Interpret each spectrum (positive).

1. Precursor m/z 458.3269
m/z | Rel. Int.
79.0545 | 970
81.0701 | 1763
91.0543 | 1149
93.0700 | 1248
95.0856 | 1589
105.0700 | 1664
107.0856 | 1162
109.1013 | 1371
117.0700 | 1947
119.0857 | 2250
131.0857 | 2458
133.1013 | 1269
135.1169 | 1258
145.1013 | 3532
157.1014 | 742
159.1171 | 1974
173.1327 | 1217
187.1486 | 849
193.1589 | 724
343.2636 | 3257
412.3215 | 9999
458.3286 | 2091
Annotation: The ion is C28H44NO4+. Retention 578 s.
Fragment ions: 79.0545: C6H7+; 81.0701: C6H9+; 91.0543: C7H7+; 93.0700: C7H9+; 95.0856: C7H11+; 105.0700: C8H9+; 107.0856: C8H11+; 109.1013: C8H13+; 117.0700: C9H9+; 119.0857: C9H11+; 131.0857: C10H11+; 133.1013: C10H13+; 135.1169: C10H15+; 145.1013: C11H13+; 157.1014: C12H13+; 159.1171: C12H15+; 173.1327: C13H17+; 187.1486: C14H19+; 193.1589: C13H21O+; 343.2636: C23H35O2+; 412.3215: C27H42NO2+ (loss of CH2O2); 458.3286: C28H44NO4+ (precursor)

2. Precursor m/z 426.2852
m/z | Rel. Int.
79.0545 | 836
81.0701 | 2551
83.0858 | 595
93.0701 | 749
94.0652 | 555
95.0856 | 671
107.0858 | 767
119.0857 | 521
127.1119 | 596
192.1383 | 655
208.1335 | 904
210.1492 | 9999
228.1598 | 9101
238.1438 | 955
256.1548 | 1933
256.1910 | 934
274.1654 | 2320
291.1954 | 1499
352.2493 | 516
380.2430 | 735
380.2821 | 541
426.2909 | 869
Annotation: The ion is C23H40NO6+. Retention 575 s.
Fragment ions: 79.0545: C6H7+; 81.0701: C6H9+; 83.0858: C6H11+; 93.0701: C7H9+; 94.0652: C6H8N+; 95.0856: C7H11+; 107.0858: C8H11+; 119.0857: C9H11+; 127.1119: C8H15O+; 192.1383: C12H18NO+; 208.1335: C12H18NO2+; 210.1492: C12H20NO2+; 228.1598: C12H22NO3+; 238.1438: C13H20NO3+; 256.1548: C13H22NO4+; 256.1910: C14H26NO3+; 274.1654: C13H24NO5+; 291.1954: C18H27O3+; 352.2493: C20H34NO4+ (loss of C3H6O2); 380.2430: C21H34NO5+ (loss of C2H6O)

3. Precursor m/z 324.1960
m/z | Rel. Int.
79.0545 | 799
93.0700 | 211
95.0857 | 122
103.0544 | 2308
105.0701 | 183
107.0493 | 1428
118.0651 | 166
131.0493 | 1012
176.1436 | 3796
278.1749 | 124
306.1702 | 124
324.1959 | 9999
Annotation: The ion is C21H26NO2+. Retention 588 s.
Fragment ions: 79.0545: C6H7+; 93.0700: C7H9+; 103.0544: C8H7+; 105.0701: C8H9+; 107.0493: C7H7O+; 118.0651: C8H8N+; 131.0493: C9H7O+; 176.1436: C12H18N+; 324.1959: C21H26NO2+ (precursor)

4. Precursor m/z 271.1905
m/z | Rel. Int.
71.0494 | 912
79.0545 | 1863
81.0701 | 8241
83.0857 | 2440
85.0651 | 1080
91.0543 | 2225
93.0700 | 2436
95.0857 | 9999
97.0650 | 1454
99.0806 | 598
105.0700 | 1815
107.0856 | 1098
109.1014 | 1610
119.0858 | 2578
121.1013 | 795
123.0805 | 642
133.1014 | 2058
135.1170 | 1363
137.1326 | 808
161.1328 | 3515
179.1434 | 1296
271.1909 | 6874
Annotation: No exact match. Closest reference: MG 18:2 ([M+H]+ 355.2843), shifted by -84.0939 (-C6H12). (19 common, 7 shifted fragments) So [M+H]+ of C15H26O4. Treat the relationship as a lead only. Retention 574 s.
Fragment ions: 79.0545: C6H7+; 81.0701: C6H9+; 83.0857: C6H11+; 91.0543: C7H7+; 93.0700: C7H9+; 95.0857: C7H11+; 97.0650: C6H9O+; 99.0806: C6H11O+; 105.0700: C8H9+; 107.0856: C8H11+; 109.1014: C8H13+; 119.0858: C9H11+; 121.1013: C9H13+; 133.1014: C10H13+; 135.1170: C10H15+; 137.1326: C10H17+; 161.1328: C12H17+; 179.1434: C12H19O+ (loss of C3H8O3); 271.1909: C15H27O4+ (precursor)

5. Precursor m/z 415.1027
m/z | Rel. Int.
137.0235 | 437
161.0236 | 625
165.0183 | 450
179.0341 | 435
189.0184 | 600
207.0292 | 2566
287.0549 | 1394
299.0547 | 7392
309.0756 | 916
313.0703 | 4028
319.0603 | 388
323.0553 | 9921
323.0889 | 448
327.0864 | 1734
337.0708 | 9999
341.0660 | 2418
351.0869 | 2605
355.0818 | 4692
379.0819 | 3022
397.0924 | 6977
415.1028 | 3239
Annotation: The ion is C21H19O9+. Retention 581 s.
Fragment ions: 137.0235: C7H5O3+; 161.0236: C9H5O3+; 165.0183: C8H5O4+; 179.0341: C9H7O4+; 207.0292: C10H7O5+; 287.0549: C15H11O6+; 299.0547: C16H11O6+; 309.0756: C18H13O5+; 313.0703: C17H13O6+; 323.0553: C18H11O6+ (loss of C3H8O3); 327.0864: C18H15O6+ (loss of C3H4O3); 337.0708: C19H13O6+ (loss of C2H6O3); 341.0660: C18H13O7+ (loss of C3H6O2); 351.0869: C20H15O6+ (loss of CH2O2 + H2O); 355.0818: C19H15O7+ (loss of C2H4O2); 379.0819: C21H15O7+ (loss of 2 H2O); 397.0924: C21H17O8+ (loss of H2O); 415.1028: C21H19O9+ (precursor)

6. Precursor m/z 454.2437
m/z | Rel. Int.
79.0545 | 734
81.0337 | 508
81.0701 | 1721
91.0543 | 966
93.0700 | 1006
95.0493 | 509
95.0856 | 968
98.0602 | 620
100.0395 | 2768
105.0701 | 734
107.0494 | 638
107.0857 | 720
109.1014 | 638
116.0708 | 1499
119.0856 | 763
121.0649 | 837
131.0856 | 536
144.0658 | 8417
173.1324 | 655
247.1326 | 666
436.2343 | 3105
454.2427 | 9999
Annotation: The ion is C23H36NO8+. Retention 584 s.
Fragment ions: 79.0545: C6H7+; 81.0337: C5H5O+; 81.0701: C6H9+; 91.0543: C7H7+; 93.0700: C7H9+; 95.0493: C6H7O+; 95.0856: C7H11+; 98.0602: C5H8NO+; 100.0395: C4H6NO2+; 105.0701: C8H9+; 107.0494: C7H7O+; 107.0857: C8H11+; 109.1014: C8H13+; 116.0708: C5H10NO2+; 119.0856: C9H11+; 121.0649: C8H9O+; 131.0856: C10H11+; 144.0658: C6H10NO3+; 173.1324: C13H17+; 247.1326: C15H19O3+; 436.2343: C23H34NO7+ (loss of H2O); 454.2427: C23H36NO8+ (precursor)

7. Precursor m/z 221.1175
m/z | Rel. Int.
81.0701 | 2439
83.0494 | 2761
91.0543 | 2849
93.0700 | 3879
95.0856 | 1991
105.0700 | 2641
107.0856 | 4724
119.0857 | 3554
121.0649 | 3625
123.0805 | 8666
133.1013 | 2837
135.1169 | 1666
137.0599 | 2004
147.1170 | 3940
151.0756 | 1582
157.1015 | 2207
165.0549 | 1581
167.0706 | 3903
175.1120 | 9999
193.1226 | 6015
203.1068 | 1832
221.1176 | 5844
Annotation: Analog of 1,2-Dihydro-alpha-santonin (CC1=C2C3OC(=O)C(C)C3CCC2(C)CCC1=O); mass difference -28.0313, -C2H4. (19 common, 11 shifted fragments) Formula C13H16O3, [M+H]+. Treat the relationship as a lead only. Retention 575 s.
Fragment ions: 81.0701: C6H9+; 83.0494: C5H7O+; 91.0543: C7H7+; 93.0700: C7H9+; 95.0856: C7H11+; 105.0700: C8H9+; 107.0856: C8H11+; 119.0857: C9H11+; 121.0649: C8H9O+; 123.0805: C8H11O+ (loss of C5H6O2); 133.1013: C10H13+ (loss of C3H4O3); 135.1169: C10H15+ (loss of C3H2O3); 137.0599: C8H9O2+ (loss of C5H8O); 147.1170: C11H15+ (loss of C2H2O3); 151.0756: C9H11O2+ (loss of C4H6O); 157.1015: C12H13+ (loss of CH2O2 + H2O); 175.1120: C12H15O+ (loss of CH2O2); 193.1226: C12H17O2+ (loss of CO); 203.1068: C13H15O2+ (loss of H2O); 221.1176: C13H17O3+ (precursor)

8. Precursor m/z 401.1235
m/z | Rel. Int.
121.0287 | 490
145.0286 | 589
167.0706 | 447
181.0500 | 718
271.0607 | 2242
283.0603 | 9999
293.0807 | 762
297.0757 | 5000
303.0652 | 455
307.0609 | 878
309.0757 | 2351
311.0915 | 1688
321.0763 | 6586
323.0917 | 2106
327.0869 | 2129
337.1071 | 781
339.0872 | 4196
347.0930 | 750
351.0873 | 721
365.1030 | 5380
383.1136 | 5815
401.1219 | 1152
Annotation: The ion is C21H21O8+. Likely class: Flavonoids. Retention 596 s.
Fragment ions: 121.0287: C7H5O2+; 145.0286: C9H5O2+; 167.0706: C9H11O3+; 181.0500: C9H9O4+; 271.0607: C15H11O5+; 283.0603: C16H11O5+; 293.0807: C18H13O4+; 297.0757: C17H13O5+; 303.0652: C19H11O4+ (loss of C2H10O4); 307.0609: C18H11O5+ (loss of C3H10O3); 309.0757: C18H13O5+ (loss of C3H8O3); 311.0915: C18H15O5+ (loss of C3H6O3); 321.0763: C19H13O5+ (loss of C2H8O3); 323.0917: C19H15O5+ (loss of C2H6O3); 327.0869: C18H15O6+ (loss of C3H6O2); 337.1071: C20H17O5+ (loss of CH2O2 + H2O); 339.0872: C19H15O6+ (loss of C2H6O2); 347.0930: C21H15O5+ (loss of 3 H2O); 351.0873: C20H15O6+ (loss of CH6O2); 365.1030: C21H17O6+ (loss of 2 H2O); 383.1136: C21H19O7+ (loss of H2O); 401.1219: C21H21O8+ (precursor)

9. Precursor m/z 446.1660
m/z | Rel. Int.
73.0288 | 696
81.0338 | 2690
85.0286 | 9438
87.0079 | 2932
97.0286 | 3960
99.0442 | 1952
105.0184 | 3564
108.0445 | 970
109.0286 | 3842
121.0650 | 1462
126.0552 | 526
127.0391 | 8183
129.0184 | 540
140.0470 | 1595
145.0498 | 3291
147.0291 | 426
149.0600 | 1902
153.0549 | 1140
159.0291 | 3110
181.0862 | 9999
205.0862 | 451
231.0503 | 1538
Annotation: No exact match. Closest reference: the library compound, Cc1cc(OC2OC(COC(=O)CC(=O)O)C(O)C(O)C2O)c(C(C)C)cc1O ([M+NH4]+ 432.1864), shifted by +13.9793 (+O -H2). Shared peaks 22, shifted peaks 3. So [M+NH4]+ of C19H24O11. The scaffold is a hypothesis. Retention 582 s.
Fragment ions: 73.0288: C3H5O2+; 81.0338: C5H5O+; 85.0286: C4H5O2+; 87.0079: C3H3O3+; 97.0286: C5H5O2+; 99.0442: C5H7O2+; 105.0184: C3H5O4+; 108.0445: C6H6NO+; 109.0286: C6H5O2+; 126.0552: C6H8NO2+; 127.0391: C6H7O3+; 129.0184: C5H5O4+; 145.0498: C6H9O4+; 147.0291: C5H7O5+; 149.0600: C9H9O2+; 159.0291: C6H7O5+; 205.0862: C12H13O3+; 231.0503: C9H11O7+

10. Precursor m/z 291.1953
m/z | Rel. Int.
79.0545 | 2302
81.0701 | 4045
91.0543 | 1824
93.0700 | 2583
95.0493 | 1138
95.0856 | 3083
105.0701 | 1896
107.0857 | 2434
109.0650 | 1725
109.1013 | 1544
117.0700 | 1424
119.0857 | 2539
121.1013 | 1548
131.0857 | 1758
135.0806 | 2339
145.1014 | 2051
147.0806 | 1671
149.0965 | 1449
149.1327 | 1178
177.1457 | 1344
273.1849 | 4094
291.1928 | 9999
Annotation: Unknown. Retention 571 s.

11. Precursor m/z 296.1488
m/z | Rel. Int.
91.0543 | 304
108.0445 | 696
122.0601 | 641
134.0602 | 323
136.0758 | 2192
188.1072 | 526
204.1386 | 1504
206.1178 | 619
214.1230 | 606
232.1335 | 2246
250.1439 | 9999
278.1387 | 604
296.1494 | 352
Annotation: Ion C15H22NO5+, likely [M+H]+ of C15H21NO5; structure open. Retention 580 s.
Fragment ions: 108.0445: C6H6NO+; 122.0601: C7H8NO+; 136.0758: C8H10NO+; 188.1072: C12H14NO+; 204.1386: C13H18NO+ (loss of C2H4O4); 206.1178: C12H16NO2+ (loss of C3H6O3); 214.1230: C14H16NO+ (loss of CH6O4); 232.1335: C14H18NO2+ (loss of CH2O2 + H2O); 250.1439: C14H20NO3+ (loss of CH2O2); 278.1387: C15H20NO4+ (loss of H2O); 296.1494: C15H22NO5+ (precursor)

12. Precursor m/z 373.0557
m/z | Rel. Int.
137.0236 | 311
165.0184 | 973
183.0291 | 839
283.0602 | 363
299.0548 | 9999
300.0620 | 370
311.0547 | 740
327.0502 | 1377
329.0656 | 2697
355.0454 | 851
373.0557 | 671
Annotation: The ion is C18H13O9+. Retention 582 s.
Fragment ions: 165.0184: C8H5O4+; 183.0291: C8H7O5+; 299.0548: C16H11O6+ (loss of C2H2O3); 311.0547: C17H11O6+ (loss of CH2O3); 327.0502: C17H11O7+ (loss of CH2O2); 329.0656: C17H13O7+ (loss of CO2); 355.0454: C18H11O8+ (loss of H2O); 373.0557: C18H13O9+ (precursor)

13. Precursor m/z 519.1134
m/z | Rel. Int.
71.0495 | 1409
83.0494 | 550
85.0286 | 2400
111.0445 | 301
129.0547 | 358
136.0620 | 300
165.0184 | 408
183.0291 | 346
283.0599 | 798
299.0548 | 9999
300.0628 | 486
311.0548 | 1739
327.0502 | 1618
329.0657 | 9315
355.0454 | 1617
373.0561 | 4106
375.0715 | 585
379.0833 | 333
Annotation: Ion C24H23O13+, likely [M+H]+ of C24H22O13; structure open. Likely class: Flavonoids. Retention 581 s.
Fragment ions: 71.0495: C4H7O+; 83.0494: C5H7O+; 85.0286: C4H5O2+; 165.0184: C8H5O4+; 283.0599: C16H11O5+; 299.0548: C16H11O6+; 311.0548: C17H11O6+; 327.0502: C17H11O7+; 329.0657: C17H13O7+; 355.0454: C18H11O8+; 373.0561: C18H13O9+; 375.0715: C18H15O9+

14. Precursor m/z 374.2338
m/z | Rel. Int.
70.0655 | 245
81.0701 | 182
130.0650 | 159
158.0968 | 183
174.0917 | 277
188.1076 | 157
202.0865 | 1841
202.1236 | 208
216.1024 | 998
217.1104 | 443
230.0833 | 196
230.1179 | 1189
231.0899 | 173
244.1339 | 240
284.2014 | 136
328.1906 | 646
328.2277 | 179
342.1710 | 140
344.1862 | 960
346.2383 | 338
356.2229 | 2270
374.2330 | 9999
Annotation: Ion formula probably C22H32NO4+. Retention 573 s.
Fragment ions: 70.0655: C4H8N+; 81.0701: C6H9+; 130.0650: C9H8N+; 158.0968: C11H12N+; 174.0917: C11H12NO+; 188.1076: C12H14NO+; 202.0865: C12H12NO2+; 202.1236: C13H16NO+; 216.1024: C13H14NO2+; 217.1104: C13H15NO2+•; 230.1179: C14H16NO2+; 244.1339: C15H18NO2+; 284.2014: C19H26NO+ (loss of C3H6O3); 328.1906: C20H26NO3+ (loss of C2H6O); 328.2277: C21H30NO2+ (loss of CH2O2); 344.1862: C20H26NO4+ (loss of C2H6); 346.2383: C21H32NO3+ (loss of CO); 356.2229: C22H30NO3+ (loss of H2O); 374.2330: C22H32NO4+ (precursor)

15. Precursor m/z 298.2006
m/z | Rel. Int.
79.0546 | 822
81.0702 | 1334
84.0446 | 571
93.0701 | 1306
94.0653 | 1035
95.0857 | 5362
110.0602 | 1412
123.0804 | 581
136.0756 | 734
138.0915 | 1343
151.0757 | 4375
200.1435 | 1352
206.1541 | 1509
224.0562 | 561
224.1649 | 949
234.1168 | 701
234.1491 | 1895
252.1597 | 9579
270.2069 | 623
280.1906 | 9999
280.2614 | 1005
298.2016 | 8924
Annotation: The ion is C16H28NO4+. Retention 583 s.
Fragment ions: 79.0546: C6H7+; 81.0702: C6H9+; 84.0446: C4H6NO+; 93.0701: C7H9+; 94.0653: C6H8N+; 95.0857: C7H11+; 110.0602: C6H8NO+; 123.0804: C8H11O+; 136.0756: C8H10NO+; 138.0915: C8H12NO+; 151.0757: C9H11O2+; 200.1435: C14H18N+ (loss of C2H10O4); 206.1541: C13H20NO+ (loss of C3H8O3); 224.1649: C13H22NO2+ (loss of C3H6O2); 234.1491: C14H20NO2+ (loss of C2H8O2); 252.1597: C14H22NO3+ (loss of C2H6O); 270.2069: C15H28NO3+ (loss of CO); 280.1906: C16H26NO3+ (loss of H2O); 298.2016: C16H28NO4+ (precursor)

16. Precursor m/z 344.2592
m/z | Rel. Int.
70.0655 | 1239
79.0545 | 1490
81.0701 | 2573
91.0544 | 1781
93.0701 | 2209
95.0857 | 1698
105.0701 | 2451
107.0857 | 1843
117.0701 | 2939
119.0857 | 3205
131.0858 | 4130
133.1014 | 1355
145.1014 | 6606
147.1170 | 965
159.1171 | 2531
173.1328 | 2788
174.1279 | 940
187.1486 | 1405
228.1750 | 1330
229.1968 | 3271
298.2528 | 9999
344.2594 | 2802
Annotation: The ion is C22H34NO2+. Retention 574 s.
Fragment ions: 70.0655: C4H8N+; 79.0545: C6H7+; 81.0701: C6H9+; 91.0544: C7H7+; 93.0701: C7H9+; 95.0857: C7H11+; 105.0701: C8H9+; 107.0857: C8H11+; 117.0701: C9H9+; 119.0857: C9H11+; 131.0858: C10H11+; 133.1014: C10H13+; 145.1014: C11H13+; 147.1170: C11H15+; 159.1171: C12H15+; 173.1328: C13H17+; 174.1279: C12H16N+; 187.1486: C14H19+; 228.1750: C16H22N+; 298.2528: C21H32N+ (loss of CH2O2); 344.2594: C22H34NO2+ (precursor)

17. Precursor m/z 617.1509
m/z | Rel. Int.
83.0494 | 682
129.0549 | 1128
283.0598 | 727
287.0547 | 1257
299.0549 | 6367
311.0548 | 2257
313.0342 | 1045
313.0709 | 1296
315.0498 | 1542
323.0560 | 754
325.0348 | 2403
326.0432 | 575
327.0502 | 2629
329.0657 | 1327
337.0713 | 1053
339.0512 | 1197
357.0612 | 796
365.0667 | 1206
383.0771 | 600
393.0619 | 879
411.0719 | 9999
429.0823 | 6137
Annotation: Ion C29H29O15+, likely [M+H]+ of C29H28O15; structure open. Likely class: Flavonoids. Retention 570 s.
Fragment ions: 83.0494: C5H7O+; 129.0549: C6H9O3+; 283.0598: C16H11O5+; 287.0547: C15H11O6+; 299.0549: C16H11O6+; 311.0548: C17H11O6+; 313.0342: C16H9O7+; 313.0709: C17H13O6+; 315.0498: C16H11O7+; 323.0560: C18H11O6+; 325.0348: C17H9O7+; 327.0502: C17H11O7+; 329.0657: C17H13O7+; 337.0713: C19H13O6+; 339.0512: C18H11O7+; 357.0612: C18H13O8+; 365.0667: C20H13O7+; 383.0771: C20H15O8+; 393.0619: C21H13O8+; 411.0719: C21H15O9+; 429.0823: C21H17O10+

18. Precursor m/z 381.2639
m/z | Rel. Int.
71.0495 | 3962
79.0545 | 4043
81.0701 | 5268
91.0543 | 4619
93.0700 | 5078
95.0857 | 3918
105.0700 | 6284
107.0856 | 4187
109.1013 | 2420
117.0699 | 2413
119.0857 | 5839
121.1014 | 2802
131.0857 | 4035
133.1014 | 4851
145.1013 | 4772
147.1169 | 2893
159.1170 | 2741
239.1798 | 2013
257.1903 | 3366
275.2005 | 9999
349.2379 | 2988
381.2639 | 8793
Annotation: The ion is C22H37O5+. Retention 588 s.
Fragment ions: 71.0495: C4H7O+; 79.0545: C6H7+; 81.0701: C6H9+; 91.0543: C7H7+; 93.0700: C7H9+; 95.0857: C7H11+; 105.0700: C8H9+; 107.0856: C8H11+; 109.1013: C8H13+; 117.0699: C9H9+; 119.0857: C9H11+; 121.1014: C9H13+; 131.0857: C10H11+; 133.1014: C10H13+; 145.1013: C11H13+; 147.1169: C11H15+; 159.1170: C12H15+; 275.2005: C18H27O2+; 349.2379: C21H33O4+ (loss of CH4O); 381.2639: C22H37O5+ (precursor)

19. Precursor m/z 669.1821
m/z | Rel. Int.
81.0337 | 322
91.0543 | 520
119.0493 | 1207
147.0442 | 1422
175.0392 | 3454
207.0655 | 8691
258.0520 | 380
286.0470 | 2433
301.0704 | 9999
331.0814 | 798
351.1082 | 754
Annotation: The ion is C33H33O15+. Likely class: Flavonoids. Retention 567 s.
Fragment ions: 91.0543: C7H7+; 119.0493: C8H7O+; 147.0442: C9H7O2+; 175.0392: C10H7O3+; 207.0655: C11H11O4+; 286.0470: C15H10O6+•; 301.0704: C16H13O6+; 331.0814: C17H15O7+; 351.1082: C17H19O8+

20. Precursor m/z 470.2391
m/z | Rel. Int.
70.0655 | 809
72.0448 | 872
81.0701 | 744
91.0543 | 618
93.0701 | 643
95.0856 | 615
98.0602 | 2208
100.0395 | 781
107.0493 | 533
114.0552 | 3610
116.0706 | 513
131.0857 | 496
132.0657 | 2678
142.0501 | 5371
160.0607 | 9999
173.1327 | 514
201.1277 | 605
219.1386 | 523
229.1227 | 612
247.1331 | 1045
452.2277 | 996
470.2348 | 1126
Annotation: Ion formula probably C23H36NO9+. Retention 583 s.
Fragment ions: 70.0655: C4H8N+; 72.0448: C3H6NO+; 81.0701: C6H9+; 91.0543: C7H7+; 93.0701: C7H9+; 95.0856: C7H11+; 98.0602: C5H8NO+; 100.0395: C4H6NO2+; 107.0493: C7H7O+; 114.0552: C5H8NO2+; 116.0706: C5H10NO2+; 131.0857: C10H11+; 132.0657: C5H10NO3+; 142.0501: C6H8NO3+; 160.0607: C6H10NO4+; 173.1327: C13H17+; 201.1277: C14H17O+; 219.1386: C14H19O2+; 229.1227: C15H17O2+; 247.1331: C15H19O3+; 452.2277: C23H34NO8+ (loss of H2O); 470.2348: C23H36NO9+ (precursor)

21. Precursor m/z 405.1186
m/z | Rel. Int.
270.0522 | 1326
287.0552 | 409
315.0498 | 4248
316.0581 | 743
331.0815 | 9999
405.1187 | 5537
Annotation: Ion C20H21O9+, likely [M+H]+ of C20H20O9; structure open. Likely class: Flavonoids. Retention 574 s.
Fragment ions: 270.0522: C15H10O5+•; 287.0552: C15H11O6+; 315.0498: C16H11O7+ (loss of C4H10O2); 331.0815: C17H15O7+ (loss of C3H6O2); 405.1187: C20H21O9+ (precursor)

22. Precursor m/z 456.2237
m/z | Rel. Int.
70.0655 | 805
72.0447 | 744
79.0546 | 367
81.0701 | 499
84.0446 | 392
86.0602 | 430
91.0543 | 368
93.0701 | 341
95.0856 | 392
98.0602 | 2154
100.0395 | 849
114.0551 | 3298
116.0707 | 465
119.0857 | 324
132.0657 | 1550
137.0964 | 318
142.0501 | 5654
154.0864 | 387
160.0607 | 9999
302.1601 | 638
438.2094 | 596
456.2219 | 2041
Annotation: Ion formula probably C22H34NO9+. Another ion of the same compound would help confirm this. Retention 592 s.
Fragment ions: 70.0655: C4H8N+; 72.0447: C3H6NO+; 81.0701: C6H9+; 86.0602: C4H8NO+; 98.0602: C5H8NO+; 100.0395: C4H6NO2+; 114.0551: C5H8NO2+; 116.0707: C5H10NO2+; 132.0657: C5H10NO3+; 142.0501: C6H8NO3+; 160.0607: C6H10NO4+; 302.1601: C14H24NO6+; 456.2219: C22H34NO9+ (precursor)

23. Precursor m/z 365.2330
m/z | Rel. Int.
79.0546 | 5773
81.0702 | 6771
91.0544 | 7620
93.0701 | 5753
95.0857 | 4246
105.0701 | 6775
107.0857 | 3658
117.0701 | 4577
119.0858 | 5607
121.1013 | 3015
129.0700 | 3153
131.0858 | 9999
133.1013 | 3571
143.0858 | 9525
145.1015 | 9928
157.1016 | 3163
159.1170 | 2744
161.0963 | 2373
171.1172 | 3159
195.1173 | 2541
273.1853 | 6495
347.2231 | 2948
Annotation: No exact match. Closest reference: 4-acetyloxy-8-(3-oxo-2-pent-2-enylcyclopenten-1-yl)octanoic acid, CCC=CCC1=C(CCCCC(CCC(=O)O)OC(C)=O)CCC1=O ([M+H]+ 351.2166), shifted by +14.0157 (+CH2). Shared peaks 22, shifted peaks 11. Formula C21H32O5, [M+H]+. The formula is firmer than the structure. Retention 597 s.
Fragment ions: 79.0546: C6H7+; 81.0702: C6H9+; 91.0544: C7H7+; 93.0701: C7H9+; 95.0857: C7H11+; 105.0701: C8H9+; 107.0857: C8H11+; 117.0701: C9H9+; 119.0858: C9H11+; 121.1013: C9H13+; 129.0700: C10H9+; 131.0858: C10H11+; 133.1013: C10H13+; 143.0858: C11H11+; 145.1015: C11H13+; 157.1016: C12H13+; 159.1170: C12H15+; 161.0963: C11H13O+; 171.1172: C13H15+

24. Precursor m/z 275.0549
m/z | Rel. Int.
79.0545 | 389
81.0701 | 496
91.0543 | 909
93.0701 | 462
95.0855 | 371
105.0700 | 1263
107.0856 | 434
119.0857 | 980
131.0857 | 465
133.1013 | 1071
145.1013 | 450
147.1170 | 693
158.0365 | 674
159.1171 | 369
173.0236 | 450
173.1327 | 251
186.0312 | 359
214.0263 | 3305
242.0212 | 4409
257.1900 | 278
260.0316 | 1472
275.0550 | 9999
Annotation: Ion C14H11O6+, likely [M+H]+ of C14H10O6; structure open. Retention 591 s.
Fragment ions: 79.0545: C6H7+; 91.0543: C7H7+; 158.0365: C10H6O2+•; 260.0316: C13H8O6+•; 275.0550: C14H11O6+ (precursor)

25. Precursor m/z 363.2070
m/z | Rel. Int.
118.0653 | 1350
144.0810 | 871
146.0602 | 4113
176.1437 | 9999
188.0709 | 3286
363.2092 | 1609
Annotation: Ion formula probably C23H27N2O2+. Retention 578 s.
Fragment ions: 118.0653: C8H8N+; 144.0810: C10H10N+; 146.0602: C9H8NO+; 176.1437: C12H18N+; 188.0709: C11H10NO2+; 363.2092: C23H27N2O2+ (precursor)

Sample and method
Source given for the study: Solanum lycopersicum
MS platform: Q Exactive
Sample: material: soil; method: Scherzo column, positive ESI, Q Exactive; extract: methanol-water (1:1)
Data set: Tomato Endophyte Positive Mode
Tags: Tomato, Endophyte
Repository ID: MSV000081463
